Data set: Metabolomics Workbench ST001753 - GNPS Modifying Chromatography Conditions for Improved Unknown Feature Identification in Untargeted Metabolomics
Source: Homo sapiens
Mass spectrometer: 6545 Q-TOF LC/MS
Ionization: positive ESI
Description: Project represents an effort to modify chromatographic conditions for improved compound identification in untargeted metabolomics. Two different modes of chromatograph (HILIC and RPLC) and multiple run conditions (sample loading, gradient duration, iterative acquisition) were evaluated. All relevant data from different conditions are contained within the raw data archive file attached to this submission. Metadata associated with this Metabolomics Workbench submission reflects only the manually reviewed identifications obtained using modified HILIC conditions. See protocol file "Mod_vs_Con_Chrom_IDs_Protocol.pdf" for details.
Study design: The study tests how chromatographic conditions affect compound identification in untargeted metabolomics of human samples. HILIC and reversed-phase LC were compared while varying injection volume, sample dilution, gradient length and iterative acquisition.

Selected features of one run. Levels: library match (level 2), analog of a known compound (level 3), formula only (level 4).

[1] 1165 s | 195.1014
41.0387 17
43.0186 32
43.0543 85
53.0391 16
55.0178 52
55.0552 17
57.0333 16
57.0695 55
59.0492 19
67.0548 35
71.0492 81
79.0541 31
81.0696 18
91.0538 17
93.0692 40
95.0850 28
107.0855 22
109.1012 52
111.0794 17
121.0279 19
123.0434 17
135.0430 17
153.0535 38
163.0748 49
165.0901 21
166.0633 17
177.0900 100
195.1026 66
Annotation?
Ion formula C11H15O3+; adduct and structure open.
Assigned peaks: 41.0387 C3H5+; 43.0186 C2H3O+; 43.0543 C3H7+; 53.0391 C4H5+; 55.0178 C3H3O+; 55.0552 C4H7+; 57.0333 C3H5O+; 57.0695 C4H9+; 59.0492 C3H7O+; 67.0548 C5H7+; 71.0492 C4H7O+; 79.0541 C6H7+; 81.0696 C6H9+; 91.0538 C7H7+; 93.0692 C7H9+; 95.0850 C7H11+; 107.0855 C8H11+ (loss of C3H4O3); 109.1012 C8H13+ (loss of C3H2O3); 111.0794 C7H11O+ (loss of C4H4O2); 121.0279 C7H5O2+ (loss of C4H10O); 123.0434 C7H7O2+ (loss of C4H8O); 135.0430 C8H7O2+ (loss of C3H8O); 153.0535 C8H9O3+ (loss of C3H6); 163.0748 C10H11O2+ (loss of CH4O); 165.0901 C10H13O2+ (loss of CH2O); 177.0900 C11H13O2+ (loss of H2O); 195.1026 precursor

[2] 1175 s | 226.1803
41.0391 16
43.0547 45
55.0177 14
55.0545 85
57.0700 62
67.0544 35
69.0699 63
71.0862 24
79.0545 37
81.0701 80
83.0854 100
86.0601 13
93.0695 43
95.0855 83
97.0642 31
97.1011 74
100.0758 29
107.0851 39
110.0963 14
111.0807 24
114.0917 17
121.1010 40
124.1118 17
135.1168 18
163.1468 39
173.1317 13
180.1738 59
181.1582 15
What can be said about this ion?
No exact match. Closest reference: FA 13:1;O2 ([M+H-H2O]+ 227.1642), shifted by -0.9840 (+HN -O). That gives C13H24NO2+. Likely change: O replaced by NH (such as acid to amide). The link is tentative.
Assigned peaks: 55.0177 C3H3O+; 55.0545 C4H7+; 57.0700 C4H9+; 67.0544 C5H7+; 69.0699 C5H9+; 71.0862 C5H11+; 79.0545 C6H7+; 81.0701 C6H9+; 83.0854 C6H11+; 93.0695 C7H9+; 95.0855 C7H11+; 97.0642 C6H9O+; 97.1011 C7H13+; 100.0758 C5H10NO+; 107.0851 C8H11+; 110.0963 C7H12N+; 111.0807 C7H11O+; 114.0917 C6H12NO+; 121.1010 C9H13+; 124.1118 C8H14N+; 135.1168 C10H15+ (loss of C3H9NO2); 163.1468 C12H19+ (loss of CH5NO2); 180.1738 C12H22N+ (loss of CH2O2); 181.1582 C12H21O+ (loss of CH3NO)

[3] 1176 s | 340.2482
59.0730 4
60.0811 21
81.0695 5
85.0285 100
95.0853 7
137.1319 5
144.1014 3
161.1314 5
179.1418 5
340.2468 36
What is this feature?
[M+H]+ of CAR 12:2, C19H33NO4 (rule-based lipid annotation). The chain is known only by its carbons and double bonds.
Assigned peaks: 60.0811 C3H10N+; 81.0695 C6H9+; 85.0285 C4H5O2+; 95.0853 C7H11+; 137.1319 C10H17+; 161.1314 C12H17+; 179.1418 C12H19O+; 340.2468 precursor

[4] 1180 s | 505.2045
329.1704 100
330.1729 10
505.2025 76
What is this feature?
C24H34NaO10+; most likely C24H34O10 as [M+Na]+. No structure assigned.
Assigned peaks: 329.1704 C18H26NaO4+; 505.2025 precursor

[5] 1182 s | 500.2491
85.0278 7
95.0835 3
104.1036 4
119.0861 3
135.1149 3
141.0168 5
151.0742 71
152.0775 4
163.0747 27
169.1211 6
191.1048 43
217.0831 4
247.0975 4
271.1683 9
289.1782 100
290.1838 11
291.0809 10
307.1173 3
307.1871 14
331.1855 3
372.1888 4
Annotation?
C24H38NO10+; most likely C24H34O10 as [M+NH4]+. No structure assigned.
Assigned peaks: 85.0278 C4H5O2+; 151.0742 C9H11O2+; 163.0747 C10H11O2+; 169.1211 C10H17O2+; 271.1683 C18H23O2+; 289.1782 C18H25O3+

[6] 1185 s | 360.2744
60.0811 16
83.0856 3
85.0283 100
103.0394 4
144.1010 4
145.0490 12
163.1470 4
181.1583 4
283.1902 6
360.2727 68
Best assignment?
Level 3: CAR 12:0;O | C19H37NO5 | [M+H]+.
Assigned peaks: 60.0811 C3H10N+; 85.0283 C4H5O2+; 103.0394 C4H7O3+; 145.0490 C6H9O4+; 163.1470 C12H19+; 181.1583 C12H21O+; 283.1902 C16H27O4+ (loss of C3H11NO); 360.2727 precursor

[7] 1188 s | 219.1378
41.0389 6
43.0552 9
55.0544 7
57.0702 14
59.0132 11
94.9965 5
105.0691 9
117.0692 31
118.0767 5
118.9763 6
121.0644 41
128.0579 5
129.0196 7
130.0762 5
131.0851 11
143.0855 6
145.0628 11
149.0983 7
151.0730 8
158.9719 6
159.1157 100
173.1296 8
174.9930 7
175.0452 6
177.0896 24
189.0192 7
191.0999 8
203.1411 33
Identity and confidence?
Ion formula C14H19O2+; adduct and structure open.
Candidates for C14H18O2 [M+H]+, with the chance of each: methyl (2R)-2-[4-(2-methylprop-1-enyl)phenyl]propanoate, COC(=O)C(C)c1ccc(C=C(C)C)cc1: 0.17; none of these: 0.83
Assigned peaks: 41.0389 C3H5+; 43.0552 C3H7+; 55.0544 C4H7+; 57.0702 C4H9+; 59.0132 C2H3O2+; 105.0691 C8H9+; 117.0692 C9H9+; 121.0644 C8H9O+ (loss of C6H10O); 131.0851 C10H11+ (loss of C4H8O2); 143.0855 C11H11+ (loss of C3H8O2); 159.1157 C12H15+ (loss of C2H4O2); 177.0896 C11H13O2+ (loss of C3H6)

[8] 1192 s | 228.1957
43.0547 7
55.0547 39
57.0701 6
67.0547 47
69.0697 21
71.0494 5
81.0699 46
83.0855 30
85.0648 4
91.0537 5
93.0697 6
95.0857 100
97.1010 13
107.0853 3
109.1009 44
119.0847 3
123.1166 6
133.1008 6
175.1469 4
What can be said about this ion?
Ion formula C13H26NO2+; adduct and structure open.
Assigned peaks: 43.0547 C3H7+; 55.0547 C4H7+; 57.0701 C4H9+; 67.0547 C5H7+; 69.0697 C5H9+; 71.0494 C4H7O+; 81.0699 C6H9+; 83.0855 C6H11+; 85.0648 C5H9O+; 91.0537 C7H7+; 93.0697 C7H9+; 95.0857 C7H11+; 97.1010 C7H13+; 109.1009 C8H13+; 123.1166 C9H15+; 133.1008 C10H13+ (loss of C3H13NO2)

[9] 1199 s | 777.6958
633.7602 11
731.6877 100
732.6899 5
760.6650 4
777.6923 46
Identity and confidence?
Ion formula C47H94NaO6+; adduct and structure open. Likely class: Carboxylic acids and derivatives.
Assigned peaks: 731.6877 C46H92NaO4+ (loss of CH2O2); 777.6923 precursor

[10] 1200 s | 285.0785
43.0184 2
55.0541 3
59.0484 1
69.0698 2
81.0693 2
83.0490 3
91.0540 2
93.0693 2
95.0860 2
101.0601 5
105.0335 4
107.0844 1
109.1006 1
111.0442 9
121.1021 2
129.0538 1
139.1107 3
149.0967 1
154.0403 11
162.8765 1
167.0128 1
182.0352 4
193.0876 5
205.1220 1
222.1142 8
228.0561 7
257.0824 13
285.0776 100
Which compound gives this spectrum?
C16H14ClN2O+; most likely C16H13ClN2O as [M+H]+. No structure assigned. Likely class: Benzodiazepines.
Assigned peaks: 43.0184 C2H3O+; 55.0541 C4H7+; 59.0484 C3H7O+; 69.0698 C5H9+; 81.0693 C6H9+; 83.0490 C5H7O+; 91.0540 C7H7+; 93.0693 C7H9+; 105.0335 C7H5O+; 107.0844 C8H11+; 154.0403 C11H6O+•; 182.0352 C9H9ClNO+; 193.0876 C14H11N+•; 222.1142 C15H14N2+•; 228.0561 C14H11ClN+ (loss of C2H3NO); 257.0824 C15H14ClN2+ (loss of CO); 285.0776 precursor

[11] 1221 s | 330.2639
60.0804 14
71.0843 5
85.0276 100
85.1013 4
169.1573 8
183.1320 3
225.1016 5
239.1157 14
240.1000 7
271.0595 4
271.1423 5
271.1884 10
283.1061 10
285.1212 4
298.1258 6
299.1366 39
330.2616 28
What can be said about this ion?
CAR 11:0, C18H35NO4, [M+H]+; acylcarnitine by its class-specific fragments.
Assigned peaks: 60.0804 C3H10N+; 85.0276 C4H5O2+; 169.1573 C11H21O+; 271.1884 C15H27O4+ (loss of C3H9N); 330.2616 precursor

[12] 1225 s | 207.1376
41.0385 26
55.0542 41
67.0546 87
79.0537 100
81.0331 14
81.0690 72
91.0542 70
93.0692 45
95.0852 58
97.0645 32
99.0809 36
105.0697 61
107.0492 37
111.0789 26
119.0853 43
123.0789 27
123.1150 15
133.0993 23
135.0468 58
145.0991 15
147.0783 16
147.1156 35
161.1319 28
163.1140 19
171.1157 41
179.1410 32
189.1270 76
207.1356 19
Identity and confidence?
Ion formula C13H19O2+; adduct and structure open.
Assigned peaks: 41.0385 C3H5+; 55.0542 C4H7+; 67.0546 C5H7+; 79.0537 C6H7+; 81.0331 C5H5O+; 81.0690 C6H9+; 91.0542 C7H7+; 93.0692 C7H9+; 95.0852 C7H11+; 97.0645 C6H9O+; 99.0809 C6H11O+; 105.0697 C8H9+; 107.0492 C7H7O+; 119.0853 C9H11+ (loss of C4H8O2); 147.1156 C11H15+ (loss of C2H4O2); 161.1319 C12H17+ (loss of CH2O2); 171.1157 C13H15+ (loss of 2 H2O); 189.1270 C13H17O+ (loss of H2O); 207.1356 precursor

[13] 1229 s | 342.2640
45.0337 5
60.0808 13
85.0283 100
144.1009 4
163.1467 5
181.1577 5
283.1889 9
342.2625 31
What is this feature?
[M+H]+ of CAR 12:1, C19H35NO4 (rule-based lipid annotation).
Assigned peaks: 45.0337 C2H5O+; 60.0808 C3H10N+; 85.0283 C4H5O2+; 181.1577 C12H21O+; 283.1889 C16H27O4+ (loss of C3H9N); 342.2625 precursor

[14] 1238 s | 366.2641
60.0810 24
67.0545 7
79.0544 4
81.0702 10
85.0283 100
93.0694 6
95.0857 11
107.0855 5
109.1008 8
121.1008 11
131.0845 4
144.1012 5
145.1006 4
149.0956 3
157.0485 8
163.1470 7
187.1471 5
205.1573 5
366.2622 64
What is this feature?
[M+H]+ of CAR 14:3, C21H35NO4 (rule-based lipid annotation).
Assigned peaks: 60.0810 C3H10N+; 67.0545 C5H7+; 79.0544 C6H7+; 81.0702 C6H9+; 85.0283 C4H5O2+; 93.0694 C7H9+; 95.0857 C7H11+; 107.0855 C8H11+; 109.1008 C8H13+; 121.1008 C9H13+; 144.1012 C7H14NO2+; 145.1006 C11H13+; 157.0485 C7H9O4+; 163.1470 C12H19+; 187.1471 C14H19+; 205.1573 C14H21O+; 366.2622 precursor

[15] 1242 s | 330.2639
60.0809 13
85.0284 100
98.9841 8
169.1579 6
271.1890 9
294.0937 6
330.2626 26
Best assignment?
Fragments are those of a acylcarnitine. Mass fits CAR 11:0, C18H35NO4, as [M+H]+. The spectrum gives chain length, not branching or attachment site.
Assigned peaks: 60.0809 C3H10N+; 85.0284 C4H5O2+; 169.1579 C11H21O+; 271.1890 C15H27O4+ (loss of C3H9N); 330.2626 precursor

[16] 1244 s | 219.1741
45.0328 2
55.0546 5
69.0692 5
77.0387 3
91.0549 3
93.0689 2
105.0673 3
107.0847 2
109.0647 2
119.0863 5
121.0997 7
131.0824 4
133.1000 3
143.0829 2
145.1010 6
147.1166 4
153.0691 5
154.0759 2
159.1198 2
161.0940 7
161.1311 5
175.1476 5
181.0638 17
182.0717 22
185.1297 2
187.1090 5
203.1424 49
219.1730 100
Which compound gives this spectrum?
Ion formula C15H23O+; adduct and structure open.
Assigned peaks: 55.0546 C4H7+; 69.0692 C5H9+; 77.0387 C6H5+; 91.0549 C7H7+; 93.0689 C7H9+; 107.0847 C8H11+; 109.0647 C7H9O+; 119.0863 C9H11+; 133.1000 C10H13+ (loss of C5H10O); 145.1010 C11H13+ (loss of C4H10O); 147.1166 C11H15+ (loss of C4H8O); 161.1311 C12H17+ (loss of C3H6O); 175.1476 C13H19+ (loss of C2H4O); 203.1424 C14H19O+ (loss of CH4); 219.1730 precursor

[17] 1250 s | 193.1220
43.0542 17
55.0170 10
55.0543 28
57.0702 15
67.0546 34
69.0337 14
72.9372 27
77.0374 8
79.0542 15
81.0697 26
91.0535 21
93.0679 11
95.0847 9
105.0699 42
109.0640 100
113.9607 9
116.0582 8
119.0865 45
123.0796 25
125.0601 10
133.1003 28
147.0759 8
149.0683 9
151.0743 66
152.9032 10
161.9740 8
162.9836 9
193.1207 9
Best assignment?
Ion formula C12H17O2+; adduct and structure open.
Assigned peaks: 43.0542 C3H7+; 55.0170 C3H3O+; 55.0543 C4H7+; 57.0702 C4H9+; 67.0546 C5H7+; 69.0337 C4H5O+; 77.0374 C6H5+; 79.0542 C6H7+; 81.0697 C6H9+; 91.0535 C7H7+; 95.0847 C7H11+ (loss of C5H6O2); 105.0699 C8H9+ (loss of C4H8O2); 109.0640 C7H9O+ (loss of C5H8O); 123.0796 C8H11O+ (loss of C4H6O); 125.0601 C7H9O2+ (loss of C5H8); 133.1003 C10H13+ (loss of C2H4O2); 151.0743 C9H11O2+ (loss of C3H6); 193.1207 precursor

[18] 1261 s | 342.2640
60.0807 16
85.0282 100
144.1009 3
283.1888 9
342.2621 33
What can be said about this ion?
CAR 12:1, C19H35NO4, [M+H]+; acylcarnitine by its class-specific fragments. The chain is known only by its carbons and double bonds.
Assigned peaks: 60.0807 C3H10N+; 85.0282 C4H5O2+; 283.1888 C16H27O4+ (loss of C3H9N); 342.2621 precursor

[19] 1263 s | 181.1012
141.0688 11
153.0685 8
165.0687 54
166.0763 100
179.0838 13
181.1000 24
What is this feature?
Ion formula C14H13+; adduct and structure open.
Assigned peaks: 141.0688 C11H9+ (loss of C3H4); 165.0687 C13H9+ (loss of CH4); 166.0763 C13H10+•; 181.1000 precursor

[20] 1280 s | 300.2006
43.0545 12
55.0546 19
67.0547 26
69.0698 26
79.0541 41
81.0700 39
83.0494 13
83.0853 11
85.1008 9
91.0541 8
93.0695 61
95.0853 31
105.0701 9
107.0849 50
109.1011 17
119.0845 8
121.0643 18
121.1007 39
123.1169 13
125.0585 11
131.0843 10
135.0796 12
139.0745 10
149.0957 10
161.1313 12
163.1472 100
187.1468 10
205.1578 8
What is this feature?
Ion formula C16H30NO2S+; adduct and structure open.
Assigned peaks: 43.0545 C3H7+; 55.0546 C4H7+; 67.0547 C5H7+; 69.0698 C5H9+; 79.0541 C6H7+; 81.0700 C6H9+; 83.0494 C5H7O+; 83.0853 C6H11+; 85.1008 C6H13+; 91.0541 C7H7+; 93.0695 C7H9+; 95.0853 C7H11+; 105.0701 C8H9+; 107.0849 C8H11+; 109.1011 C8H13+; 119.0845 C9H11+; 121.0643 C8H9O+; 121.1007 C9H13+; 123.1169 C9H15+; 125.0585 C7H9O2+; 131.0843 C10H11+; 135.0796 C9H11O+; 139.0745 C8H11O2+; 149.0957 C10H13O+; 161.1313 C12H17+; 163.1472 C12H19+; 187.1468 C14H19+; 205.1578 C14H21O+ (loss of C2H9NOS)

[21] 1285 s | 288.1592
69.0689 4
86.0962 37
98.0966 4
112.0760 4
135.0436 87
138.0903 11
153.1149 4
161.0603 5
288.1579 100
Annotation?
Putatively Piperanine (C17H21NO3, [M+H]+): O=C(C=CCCc1ccc2c(c1)OCO2)N1CCCCC1. Belongs to Benzodioxoles.
Assigned peaks: 69.0689 C5H9+; 86.0962 C5H12N+ (piece *N1CCCCC1); 98.0966 C6H12N+; 112.0760 C6H10NO+ (piece *C(=O)N1CCCCC1); 135.0436 C8H7O2+ methylenedioxybenzyl or methoxybenzoyl; 138.0903 C8H12NO+ (piece *C=CC(=O)N1CCCCC1); 161.0603 C10H9O2+; 288.1579 precursor

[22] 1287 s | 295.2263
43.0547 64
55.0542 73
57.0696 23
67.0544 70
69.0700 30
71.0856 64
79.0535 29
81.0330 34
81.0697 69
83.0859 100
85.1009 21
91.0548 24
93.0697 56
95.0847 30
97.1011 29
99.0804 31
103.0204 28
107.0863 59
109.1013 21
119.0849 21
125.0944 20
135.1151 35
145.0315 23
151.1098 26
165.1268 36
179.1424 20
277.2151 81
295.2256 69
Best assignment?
Ion formula C18H31O3+; adduct and structure open.
Assigned peaks: 43.0547 C3H7+; 55.0542 C4H7+; 57.0696 C4H9+; 67.0544 C5H7+; 69.0700 C5H9+; 71.0856 C5H11+; 79.0535 C6H7+; 81.0330 C5H5O+; 81.0697 C6H9+; 83.0859 C6H11+; 85.1009 C6H13+; 91.0548 C7H7+; 93.0697 C7H9+; 95.0847 C7H11+; 97.1011 C7H13+; 99.0804 C6H11O+; 107.0863 C8H11+; 109.1013 C8H13+; 119.0849 C9H11+; 165.1268 C11H17O+; 179.1424 C12H19O+; 277.2151 C18H29O2+ (loss of H2O); 295.2256 precursor
